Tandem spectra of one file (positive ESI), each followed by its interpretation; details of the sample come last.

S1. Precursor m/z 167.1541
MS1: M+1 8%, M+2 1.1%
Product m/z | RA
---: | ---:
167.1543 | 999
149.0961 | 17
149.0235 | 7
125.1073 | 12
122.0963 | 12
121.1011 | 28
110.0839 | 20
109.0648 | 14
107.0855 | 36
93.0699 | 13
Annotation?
Composition C10H19N2+; not identified further. tR 44.0 min.
Annotated peaks: 93.0699: C7H9+ (loss of C3H10N2); 107.0855: C8H11+ (loss of C2H8N2); 121.1011: C9H13+ (loss of CH6N2); 122.0963: C8H12N+ (loss of C2H7N); 125.1073: C7H13N2+ (loss of C3H6); 167.1543: C10H19N2+ precursor

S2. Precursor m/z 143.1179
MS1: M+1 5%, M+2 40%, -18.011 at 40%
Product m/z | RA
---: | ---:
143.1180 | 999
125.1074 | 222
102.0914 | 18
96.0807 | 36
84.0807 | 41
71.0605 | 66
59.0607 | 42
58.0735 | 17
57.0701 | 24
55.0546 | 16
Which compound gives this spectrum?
Composition C7H15N2O+; not identified further. tR 44.0 min.
Annotated peaks: 55.0546: C4H7+ (loss of C3H8N2O); 57.0701: C4H9+ (loss of C3H6N2O); 59.0607: C2H7N2+ (loss of C5H8O); 71.0605: C3H7N2+ (loss of C4H8O); 84.0807: C5H10N+ (loss of C2H5NO); 96.0807: C6H10N+ (loss of CH5NO); 102.0914: C5H12NO+ (loss of C2H3N); 125.1074: C7H13N2+ (loss of H2O); 143.1180: C7H15N2O+ precursor

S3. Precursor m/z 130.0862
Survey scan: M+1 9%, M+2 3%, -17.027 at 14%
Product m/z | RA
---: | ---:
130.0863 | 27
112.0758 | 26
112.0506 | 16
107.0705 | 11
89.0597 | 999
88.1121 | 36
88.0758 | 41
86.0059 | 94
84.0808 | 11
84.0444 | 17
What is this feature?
Composition C6H12NO2+; not identified further. tR 44.0 min.
Annotated peaks: 88.0758: C4H10NO+ (loss of C2H2O); 89.0597: C4H9O2+ (loss of C2H3N); 130.0863: C6H12NO2+ precursor

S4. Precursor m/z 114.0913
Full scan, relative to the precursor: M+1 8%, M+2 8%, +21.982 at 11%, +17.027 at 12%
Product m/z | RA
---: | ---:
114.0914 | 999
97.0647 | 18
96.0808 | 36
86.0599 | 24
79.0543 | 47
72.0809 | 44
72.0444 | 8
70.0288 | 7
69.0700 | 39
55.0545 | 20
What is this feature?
Composition C6H12NO+; not identified further. tR 44.1 min.
Annotated peaks: 55.0545: C4H7+ (loss of C2H5NO); 69.0700: C5H9+ (loss of CH3NO); 70.0288: C3H4NO+ (loss of C3H8); 72.0444: C3H6NO+ (loss of C3H6); 72.0809: C4H10N+ (loss of C2H2O); 79.0543: C6H7+ (loss of H2O + NH3); 86.0599: C4H8NO+ (loss of C2H4); 96.0808: C6H10N+ (loss of H2O); 97.0647: C6H9O+ (loss of NH3); 114.0914: C6H12NO+ precursor

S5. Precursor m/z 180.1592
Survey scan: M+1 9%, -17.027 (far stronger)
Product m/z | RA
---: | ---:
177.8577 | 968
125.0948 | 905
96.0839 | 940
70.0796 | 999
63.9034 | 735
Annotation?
No annotation. tR 44.1 min.

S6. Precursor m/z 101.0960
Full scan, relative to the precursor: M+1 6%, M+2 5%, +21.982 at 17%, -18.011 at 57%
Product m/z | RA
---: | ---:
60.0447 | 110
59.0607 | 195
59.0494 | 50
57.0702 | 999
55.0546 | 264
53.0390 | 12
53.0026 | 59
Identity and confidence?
Ion C6H13O+, likely [M+H]+ of C6H12O; structure open. Likely class: Organooxygen compounds. tR 44.1 min.
Annotated peaks: 55.0546: C4H7+ (loss of C2H6O); 57.0702: C4H9+ (loss of C2H4O); 59.0494: C3H7O+ (loss of C3H6)
Structure candidates, most likely first: n-Butyl vinyl ether, C=COCCCC as [M+H]+ (16%); 2-Butoxyethanol, CCCCOCCO as [M+H-H2O]+ (4%); 1-ethenoxy-2-methylpropane, C=COCC(C)C as [M+H]+ (4%); 3-methylpentanal, CCC(C)CC=O as [M+H]+ (3%); 3,3-Dimethylbutyraldehyde, CC(C)(C)CC=O as [M+H]+ (3%); something else (70%)

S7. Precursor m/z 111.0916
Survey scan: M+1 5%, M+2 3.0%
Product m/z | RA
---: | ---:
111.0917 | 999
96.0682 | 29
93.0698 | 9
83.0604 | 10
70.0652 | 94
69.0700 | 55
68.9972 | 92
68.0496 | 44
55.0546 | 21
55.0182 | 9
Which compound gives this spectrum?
Composition C6H11N2+; not identified further. tR 44.1 min.
Annotated peaks: 55.0546: C4H7+ (loss of C2H4N2); 68.0496: C4H6N+ (loss of C2H5N); 69.0700: C5H9+ (loss of CH2N2); 70.0652: C4H8N+ (loss of C2H3N); 83.0604: C4H7N2+ (loss of C2H4); 111.0917: C6H11N2+ precursor

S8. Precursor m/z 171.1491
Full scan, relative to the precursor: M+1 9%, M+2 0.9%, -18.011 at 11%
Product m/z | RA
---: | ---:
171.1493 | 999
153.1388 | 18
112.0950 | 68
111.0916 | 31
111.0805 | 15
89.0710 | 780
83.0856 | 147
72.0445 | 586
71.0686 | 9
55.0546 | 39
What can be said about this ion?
Ion C9H19N2O+, likely [M+H]+ of C9H18N2O; structure open. tR 44.1 min.
Annotated peaks: 55.0546: C4H7+; 72.0445: C3H6NO+ (loss of C6H13N); 83.0856: C6H11+ (loss of C3H8N2O); 89.0710: C3H9N2O+ (loss of C6H10); 171.1493: C9H19N2O+ precursor
Structure candidates for C9H18N2O [M+H]+, most likely first: 3-Cyclohexyl-1,1-dimethylurea, CN(C)C(=O)NC1CCCCC1 (28%); something else (72%)

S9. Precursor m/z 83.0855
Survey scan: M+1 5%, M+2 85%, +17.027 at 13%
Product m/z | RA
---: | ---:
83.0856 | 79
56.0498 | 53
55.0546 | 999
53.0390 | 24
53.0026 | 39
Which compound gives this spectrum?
Composition C6H11+; not identified further. tR 44.1 min.
Annotated peaks: 55.0546: C4H7+ (loss of C2H4); 83.0856: C6H11+ precursor

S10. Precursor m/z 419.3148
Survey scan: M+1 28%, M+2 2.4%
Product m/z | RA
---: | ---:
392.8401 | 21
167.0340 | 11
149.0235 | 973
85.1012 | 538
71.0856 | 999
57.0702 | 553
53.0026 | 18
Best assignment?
Precursor ion composition C26H43O4+; no structure assigned. tR 44.1 min.
Annotated peaks: 57.0702: C4H9+; 71.0856: C5H11+; 85.1012: C6H13+; 149.0235: C8H5O3+

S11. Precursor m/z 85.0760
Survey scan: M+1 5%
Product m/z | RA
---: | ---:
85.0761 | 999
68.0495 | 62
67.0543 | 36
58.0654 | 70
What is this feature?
Composition C4H9N2+; not identified further. tR 44.1 min.
Annotated peaks: 58.0654: C3H8N+ (loss of HCN); 68.0495: C4H6N+ (loss of NH3); 85.0761: C4H9N2+ precursor
Structure candidates for C4H8N2 [M+H]+, most likely first: 4-aminobutanenitrile, N#CCCCN (6%); 2-methylpropane-1,3-diimine, CC(C=N)C=N (4%); something else (90%)

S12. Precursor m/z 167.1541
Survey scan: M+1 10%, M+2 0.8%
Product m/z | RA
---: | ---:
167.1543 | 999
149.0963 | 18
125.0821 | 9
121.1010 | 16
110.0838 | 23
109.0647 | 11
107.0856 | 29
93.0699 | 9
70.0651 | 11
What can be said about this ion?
Composition C10H19N2+; not identified further. tR 44.2 min.
Annotated peaks: 70.0651: C4H8N+ (loss of C6H11N); 93.0699: C7H9+ (loss of C3H10N2); 107.0856: C8H11+ (loss of C2H8N2); 121.1010: C9H13+ (loss of CH6N2); 167.1543: C10H19N2+ precursor

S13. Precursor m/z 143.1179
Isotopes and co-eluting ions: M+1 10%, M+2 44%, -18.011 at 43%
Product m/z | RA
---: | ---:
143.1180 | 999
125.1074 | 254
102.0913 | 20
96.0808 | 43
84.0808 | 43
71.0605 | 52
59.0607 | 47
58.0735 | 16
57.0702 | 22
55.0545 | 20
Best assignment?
Composition C7H15N2O+; not identified further. tR 44.2 min.
Annotated peaks: 55.0545: C4H7+ (loss of C3H8N2O); 57.0702: C4H9+ (loss of C3H6N2O); 59.0607: C2H7N2+ (loss of C5H8O); 71.0605: C3H7N2+ (loss of C4H8O); 84.0808: C5H10N+ (loss of C2H5NO); 96.0808: C6H10N+ (loss of CH5NO); 102.0913: C5H12NO+ (loss of C2H3N); 125.1074: C7H13N2+ (loss of H2O); 143.1180: C7H15N2O+ precursor

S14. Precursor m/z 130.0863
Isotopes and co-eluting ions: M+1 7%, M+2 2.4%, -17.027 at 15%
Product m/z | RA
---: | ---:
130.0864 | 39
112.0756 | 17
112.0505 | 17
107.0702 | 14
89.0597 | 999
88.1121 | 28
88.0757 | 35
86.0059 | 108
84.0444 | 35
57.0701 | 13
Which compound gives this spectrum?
Composition C6H12NO2+; not identified further. tR 44.2 min.
Annotated peaks: 89.0597: C4H9O2+ (loss of C2H3N); 130.0864: C6H12NO2+ precursor

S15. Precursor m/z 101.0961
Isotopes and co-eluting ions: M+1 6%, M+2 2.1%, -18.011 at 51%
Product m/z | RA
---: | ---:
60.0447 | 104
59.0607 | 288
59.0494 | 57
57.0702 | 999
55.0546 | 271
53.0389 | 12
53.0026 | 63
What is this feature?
Ion C6H13O+, likely [M+H]+ of C6H12O; structure open. Likely class: Organooxygen compounds. tR 44.2 min.
Annotated peaks: 55.0546: C4H7+ (loss of C2H6O); 57.0702: C4H9+ (loss of C2H4O); 59.0494: C3H7O+ (loss of C3H6)
Structure candidates, most likely first: n-Butyl vinyl ether, C=COCCCC as [M+H]+ (16%); 2-Butoxyethanol, CCCCOCCO as [M+H-H2O]+ (4%); 1-ethenoxy-2-methylpropane, C=COCC(C)C as [M+H]+ (4%); 3-methylpentanal, CCC(C)CC=O as [M+H]+ (3%); 3,3-Dimethylbutyraldehyde, CC(C)(C)CC=O as [M+H]+ (3%); something else (70%)

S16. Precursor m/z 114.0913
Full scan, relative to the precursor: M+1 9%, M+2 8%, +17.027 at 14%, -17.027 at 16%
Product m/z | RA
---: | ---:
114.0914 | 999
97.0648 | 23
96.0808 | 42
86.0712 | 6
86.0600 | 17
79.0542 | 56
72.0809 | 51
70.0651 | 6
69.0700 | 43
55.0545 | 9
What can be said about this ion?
Composition C6H12NO+; not identified further. tR 44.2 min.
Annotated peaks: 55.0545: C4H7+ (loss of C2H5NO); 69.0700: C5H9+ (loss of CH3NO); 70.0651: C4H8N+ (loss of C2H4O); 72.0809: C4H10N+ (loss of C2H2O); 79.0542: C6H7+ (loss of H2O + NH3); 86.0600: C4H8NO+ (loss of C2H4); 96.0808: C6H10N+ (loss of H2O); 97.0648: C6H9O+ (loss of NH3); 114.0914: C6H12NO+ precursor

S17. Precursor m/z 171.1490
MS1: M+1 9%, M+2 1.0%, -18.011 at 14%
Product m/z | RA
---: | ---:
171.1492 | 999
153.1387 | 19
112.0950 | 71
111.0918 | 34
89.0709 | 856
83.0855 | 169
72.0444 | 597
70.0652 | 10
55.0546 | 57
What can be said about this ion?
Ion C9H19N2O+, likely [M+H]+ of C9H18N2O; structure open. tR 44.2 min.
Annotated peaks: 55.0546: C4H7+; 72.0444: C3H6NO+ (loss of C6H13N); 83.0855: C6H11+ (loss of C3H8N2O); 89.0709: C3H9N2O+ (loss of C6H10); 171.1492: C9H19N2O+ precursor
Structure candidates for C9H18N2O [M+H]+, most likely first: 3-Cyclohexyl-1,1-dimethylurea, CN(C)C(=O)NC1CCCCC1 (28%); something else (72%)

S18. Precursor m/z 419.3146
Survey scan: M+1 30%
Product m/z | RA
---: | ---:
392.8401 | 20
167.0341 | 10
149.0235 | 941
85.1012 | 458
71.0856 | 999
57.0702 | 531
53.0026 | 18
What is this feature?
Precursor ion composition C26H43O4+; no structure assigned. tR 44.2 min.
Annotated peaks: 57.0702: C4H9+; 71.0856: C5H11+; 85.1012: C6H13+; 149.0235: C8H5O3+

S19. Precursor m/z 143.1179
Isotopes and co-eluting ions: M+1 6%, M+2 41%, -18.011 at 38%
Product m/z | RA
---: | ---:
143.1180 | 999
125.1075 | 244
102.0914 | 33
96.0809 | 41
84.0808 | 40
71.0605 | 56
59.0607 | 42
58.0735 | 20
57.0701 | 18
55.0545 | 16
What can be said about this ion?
Composition C7H15N2O+; not identified further. tR 44.3 min.
Annotated peaks: 55.0545: C4H7+ (loss of C3H8N2O); 57.0701: C4H9+ (loss of C3H6N2O); 59.0607: C2H7N2+ (loss of C5H8O); 71.0605: C3H7N2+ (loss of C4H8O); 84.0808: C5H10N+ (loss of C2H5NO); 96.0809: C6H10N+ (loss of CH5NO); 102.0914: C5H12NO+ (loss of C2H3N); 125.1075: C7H13N2+ (loss of H2O); 143.1180: C7H15N2O+ precursor

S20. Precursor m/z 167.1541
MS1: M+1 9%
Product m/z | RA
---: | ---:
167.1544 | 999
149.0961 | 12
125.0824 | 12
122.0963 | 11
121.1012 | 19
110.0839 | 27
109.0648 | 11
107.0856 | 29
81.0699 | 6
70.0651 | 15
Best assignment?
Composition C10H19N2+; not identified further. tR 44.3 min.
Annotated peaks: 70.0651: C4H8N+ (loss of C6H11N); 81.0699: C6H9+ (loss of C4H10N2); 107.0856: C8H11+ (loss of C2H8N2); 121.1012: C9H13+ (loss of CH6N2); 122.0963: C8H12N+ (loss of C2H7N); 167.1544: C10H19N2+ precursor

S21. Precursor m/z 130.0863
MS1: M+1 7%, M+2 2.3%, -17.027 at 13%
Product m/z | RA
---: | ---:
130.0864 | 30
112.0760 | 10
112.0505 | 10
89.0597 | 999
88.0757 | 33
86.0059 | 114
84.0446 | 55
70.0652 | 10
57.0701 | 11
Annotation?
Composition C6H12NO2+; not identified further. tR 44.3 min.
Annotated peaks: 84.0446: C4H6NO+ (loss of C2H6O); 89.0597: C4H9O2+ (loss of C2H3N); 130.0864: C6H12NO2+ precursor

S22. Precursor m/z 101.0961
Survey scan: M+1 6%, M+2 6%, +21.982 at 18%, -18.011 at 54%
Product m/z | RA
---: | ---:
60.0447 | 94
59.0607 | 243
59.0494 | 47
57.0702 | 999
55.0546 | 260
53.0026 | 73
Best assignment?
Ion C6H13O+, likely [M+H]+ of C6H12O; structure open. Likely class: Organooxygen compounds. tR 44.3 min.
Annotated peaks: 55.0546: C4H7+ (loss of C2H6O); 57.0702: C4H9+ (loss of C2H4O); 59.0494: C3H7O+ (loss of C3H6)
Structure candidates, most likely first: n-Butyl vinyl ether, C=COCCCC as [M+H]+ (16%); 2-Butoxyethanol, CCCCOCCO as [M+H-H2O]+ (4%); 1-ethenoxy-2-methylpropane, C=COCC(C)C as [M+H]+ (4%); 3-methylpentanal, CCC(C)CC=O as [M+H]+ (3%); 3,3-Dimethylbutyraldehyde, CC(C)(C)CC=O as [M+H]+ (3%); something else (70%)

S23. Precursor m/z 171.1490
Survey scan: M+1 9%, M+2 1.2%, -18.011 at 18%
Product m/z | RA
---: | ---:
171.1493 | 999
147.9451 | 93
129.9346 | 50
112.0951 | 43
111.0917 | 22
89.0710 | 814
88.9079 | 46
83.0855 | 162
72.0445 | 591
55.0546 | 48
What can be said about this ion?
Ion C9H19N2O+, likely [M+H]+ of C9H18N2O; structure open. tR 44.4 min.
Annotated peaks: 55.0546: C4H7+; 72.0445: C3H6NO+ (loss of C6H13N); 83.0855: C6H11+ (loss of C3H8N2O); 89.0710: C3H9N2O+ (loss of C6H10); 171.1493: C9H19N2O+ precursor
Structure candidates for C9H18N2O [M+H]+, most likely first: 3-Cyclohexyl-1,1-dimethylurea, CN(C)C(=O)NC1CCCCC1 (28%); something else (72%)

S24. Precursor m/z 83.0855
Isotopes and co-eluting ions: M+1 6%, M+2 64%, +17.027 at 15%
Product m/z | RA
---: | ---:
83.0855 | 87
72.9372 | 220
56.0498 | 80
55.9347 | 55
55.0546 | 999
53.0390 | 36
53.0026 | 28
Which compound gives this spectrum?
Composition C6H11+; not identified further. tR 44.4 min.
Annotated peaks: 55.0546: C4H7+ (loss of C2H4); 83.0855: C6H11+ precursor

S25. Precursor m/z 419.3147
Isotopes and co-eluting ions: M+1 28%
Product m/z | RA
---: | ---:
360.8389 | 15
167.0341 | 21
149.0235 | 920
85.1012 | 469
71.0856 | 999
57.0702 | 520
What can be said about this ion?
Precursor ion composition C26H43O4+; no structure assigned. tR 44.4 min.
Annotated peaks: 57.0702: C4H9+; 71.0856: C5H11+; 85.1012: C6H13+; 149.0235: C8H5O3+

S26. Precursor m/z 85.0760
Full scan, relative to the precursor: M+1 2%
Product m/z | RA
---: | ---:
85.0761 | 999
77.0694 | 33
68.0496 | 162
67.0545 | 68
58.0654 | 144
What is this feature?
Composition C4H9N2+; not identified further. tR 44.4 min.
Annotated peaks: 58.0654: C3H8N+ (loss of HCN); 68.0496: C4H6N+ (loss of NH3); 85.0761: C4H9N2+ precursor
Structure candidates for C4H8N2 [M+H]+, most likely first: 4-aminobutanenitrile, N#CCCCN (6%); 2-methylpropane-1,3-diimine, CC(C=N)C=N (4%); something else (90%)

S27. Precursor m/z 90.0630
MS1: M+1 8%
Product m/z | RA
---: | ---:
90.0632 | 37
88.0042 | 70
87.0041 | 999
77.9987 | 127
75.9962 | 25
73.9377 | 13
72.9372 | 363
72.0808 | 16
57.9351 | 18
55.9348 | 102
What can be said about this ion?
Unassigned. tR 44.4 min.

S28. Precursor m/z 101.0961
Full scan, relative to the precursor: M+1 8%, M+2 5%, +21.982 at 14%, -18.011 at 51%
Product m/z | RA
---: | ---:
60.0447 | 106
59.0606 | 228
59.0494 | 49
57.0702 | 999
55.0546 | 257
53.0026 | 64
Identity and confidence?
Ion C6H13O+, likely [M+H]+ of C6H12O; structure open. Likely class: Organooxygen compounds. tR 44.4 min.
Annotated peaks: 55.0546: C4H7+ (loss of C2H6O); 57.0702: C4H9+ (loss of C2H4O); 59.0494: C3H7O+ (loss of C3H6)
Structure candidates, most likely first: n-Butyl vinyl ether, C=COCCCC as [M+H]+ (16%); 2-Butoxyethanol, CCCCOCCO as [M+H-H2O]+ (4%); 1-ethenoxy-2-methylpropane, C=COCC(C)C as [M+H]+ (4%); 3-methylpentanal, CCC(C)CC=O as [M+H]+ (3%); 3,3-Dimethylbutyraldehyde, CC(C)(C)CC=O as [M+H]+ (3%); something else (70%)

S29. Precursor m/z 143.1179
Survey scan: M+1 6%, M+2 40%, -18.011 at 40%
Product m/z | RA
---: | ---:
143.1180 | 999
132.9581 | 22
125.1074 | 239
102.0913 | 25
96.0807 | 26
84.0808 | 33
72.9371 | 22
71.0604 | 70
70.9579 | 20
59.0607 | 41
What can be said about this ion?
Composition C7H15N2O+; not identified further. tR 44.5 min.
Annotated peaks: 59.0607: C2H7N2+ (loss of C5H8O); 71.0604: C3H7N2+ (loss of C4H8O); 84.0808: C5H10N+ (loss of C2H5NO); 96.0807: C6H10N+ (loss of CH5NO); 102.0913: C5H12NO+ (loss of C2H3N); 125.1074: C7H13N2+ (loss of H2O); 143.1180: C7H15N2O+ precursor

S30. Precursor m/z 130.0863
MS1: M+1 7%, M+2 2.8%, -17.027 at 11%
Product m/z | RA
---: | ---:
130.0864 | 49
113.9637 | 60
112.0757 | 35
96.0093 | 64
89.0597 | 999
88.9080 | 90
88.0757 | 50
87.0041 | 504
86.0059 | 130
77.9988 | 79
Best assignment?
Composition C6H12NO2+; not identified further. tR 44.5 min.
Annotated peaks: 88.0757: C4H10NO+ (loss of C2H2O); 89.0597: C4H9O2+ (loss of C2H3N); 130.0864: C6H12NO2+ precursor

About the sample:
Species: Mus musculus
MS platform: Thermo Exactive Plus Orbitrap
Material: bone marrow-derived macrophages
Method: HILIC, positive mode
Time: 9 h
Treatment: medium control (no LPS, complete medium)
Genotype: wild type
Sample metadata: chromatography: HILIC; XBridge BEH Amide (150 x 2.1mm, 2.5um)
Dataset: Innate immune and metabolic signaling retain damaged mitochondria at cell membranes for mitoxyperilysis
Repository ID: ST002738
